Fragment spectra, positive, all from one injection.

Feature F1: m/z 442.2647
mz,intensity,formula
241.070,4,C11H13O6+
223.060,2,
203.053,6,
163.060,35,C6H11O5+
145.050,46,C6H9O4+
135.177,2,
133.049,10,C5H9O4+
127.039,30,C6H7O3+
115.039,29,C5H7O3+
109.029,9,C6H5O2+
99.044,4,C5H7O2+
97.029,52,C5H5O2+
91.039,3,
87.045,2,
85.029,100,C4H5O2+
81.034,5,C5H5O+
73.029,52,C3H5O2+
71.014,2,
69.038,4,
69.034,27,C4H5O+
61.029,9,C2H5O2+
57.034,25,C3H5O+
55.018,3,
Annotation: CCCCCCCCOC1OC(COC2OCC(O)C(O)C2O)C(O)C(O)C1O or a close isomer (C19H36O10, [M+NH4]+). Collision energy 27.5.
Chance of each structure for C19H36O10 [M+NH4]+: CCCCCCCCOC1OC(COC2OCC(O)C(O)C2O)C(O)C(O)C1O (0.15); not listed (0.85)

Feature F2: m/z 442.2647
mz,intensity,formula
343.930,2,
259.082,3,
241.071,4,C11H13O6+
223.061,4,C11H11O5+
163.060,35,C6H11O5+
153.018,2,
145.050,43,C6H9O4+
133.050,8,C5H9O4+
127.039,25,C6H7O3+
115.039,29,C5H7O3+
109.029,9,C6H5O2+
99.045,3,C5H7O2+
97.029,52,C5H5O2+
91.040,3,C3H7O3+
87.045,5,C4H7O2+
85.029,100,C4H5O2+
81.034,5,C5H5O+
73.029,47,C3H5O2+
71.013,2,
69.034,35,C4H5O+
61.029,11,C2H5O2+
57.034,25,C3H5O+
55.912,2,
Annotation: Level 2: 2-octoxy-6-[[(2S,3R,4S,5R)-3,4,5-trihydroxyoxan-2-yl]oxymethyl]oxane-3,4,5-triol | C19H36O10 | [M+NH4]+ | CCCCCCCCOC1OC(COC2OCC(O)C(O)C2O)C(O)C(O)C1O No standard was run, so an isomer is possible. Collision energy 27.5.

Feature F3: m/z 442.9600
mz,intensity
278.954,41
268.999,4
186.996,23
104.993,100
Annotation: Not annotated. Collision energy 27.5.

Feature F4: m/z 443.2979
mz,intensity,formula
443.298,85,C20H39N6O5+ precursor
271.177,9,C12H23N4O3+
175.119,20,C6H15N4O2+
158.093,7,C6H12N3O2+
156.113,8,C7H14N3O+
130.098,2,
128.107,17,C7H14NO+
116.071,8,C5H10NO2+
115.087,4,
112.087,3,
87.100,2,
86.097,100,C5H12N+
72.082,2,
70.066,24,C4H8N+
69.071,10,C5H9+
60.056,6,
Annotation: Likely formula C20H38N6O5 ([M+H]+, ion C20H39N6O5+). Collision energy 27.5.
Chance of each structure for C20H38N6O5 [M+H]+: Leupeptin acid, CC(=O)NC(CC(C)C)C(=O)NC(CC(C)C)C(=O)NC(CCCN=C(N)N)C(=O)O (0.30); not listed (0.70)

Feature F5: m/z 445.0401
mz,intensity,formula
445.040,12,C20H13O12+ precursor
320.011,5,
319.008,100,
300.998,8,
291.013,11,C13H7O8+
273.003,24,
263.019,13,C12H7O7+
247.024,8,C12H7O6+
245.008,31,
235.024,33,C11H7O6+
221.008,13,
219.029,17,C11H7O5+
217.013,36,
207.029,18,C10H7O5+
191.034,17,C10H7O4+
189.018,25,
179.034,7,C9H7O4+
165.018,5,C8H5O4+
163.039,15,C9H7O3+
161.023,15,C9H5O3+
133.028,11,C8H5O2+
127.039,20,
109.029,27,C6H5O2+
97.029,7,C5H5O2+
81.034,20,C5H5O+
69.034,5,C4H5O+
53.039,6,C4H5+
53.003,6,C3HO+
Annotation: Composition C20H13O12+; not identified further. Collision energy 27.5.

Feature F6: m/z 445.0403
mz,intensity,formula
445.040,13,C20H13O12+ precursor
320.012,5,
319.008,100,
300.998,3,
291.014,7,C13H7O8+
273.003,9,
263.019,9,C12H7O7+
247.024,4,
245.008,14,
235.024,24,C11H7O6+
221.008,13,
219.029,16,C11H7O5+
217.013,20,
207.029,16,C10H7O5+
193.013,4,
191.034,13,C10H7O4+
189.018,13,
179.034,5,C9H7O4+
163.039,13,C9H7O3+
161.023,9,C9H5O3+
133.029,6,C8H5O2+
127.039,9,
109.029,17,C6H5O2+
97.029,5,C5H5O2+
81.034,12,C5H5O+
69.034,4,
53.039,4,
53.003,9,C3HO+
Annotation: Composition C20H13O12+; not identified further. Collision energy 27.5.

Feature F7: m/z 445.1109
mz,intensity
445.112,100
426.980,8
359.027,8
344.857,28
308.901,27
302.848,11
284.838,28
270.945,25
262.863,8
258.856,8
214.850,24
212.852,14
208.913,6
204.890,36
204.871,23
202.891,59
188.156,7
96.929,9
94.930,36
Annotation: Unassigned. Collision energy 27.5.

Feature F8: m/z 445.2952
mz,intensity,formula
445.295,100,C27H41O5+ precursor
389.269,21,C24H37O4+ (loss of C3H4O)
371.258,21,C24H35O3+ (loss of C3H6O2)
353.248,22,C24H33O2+ (loss of C3H8O3)
171.116,9,C13H15+
159.117,11,C12H15+
157.101,14,C12H13+
155.086,11,C12H11+
145.101,25,C11H13+
143.085,17,C11H11+
141.070,9,C11H9+
133.101,20,C10H13+
131.086,52,C10H11+
129.070,23,C10H9+
121.101,14,C9H13+
119.086,41,C9H11+
117.070,30,C9H9+
109.102,11,C8H13+
107.086,20,C8H11+
105.070,61,C8H9+
95.086,33,C7H11+
93.070,48,C7H9+
91.055,65,C7H7+
81.071,51,C6H9+
79.055,48,C6H7+
69.071,19,C5H9+
67.055,60,C5H7+
55.055,21,C4H7+
Annotation: Composition C27H41O5+; not identified further. Collision energy 27.5.

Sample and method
Organism listed for the study: Persicaria chinensis
Instrument: Q Exactive
Dataset: Reference metabolome of Persicaria chinensis, several tissues, redundant spectra removed
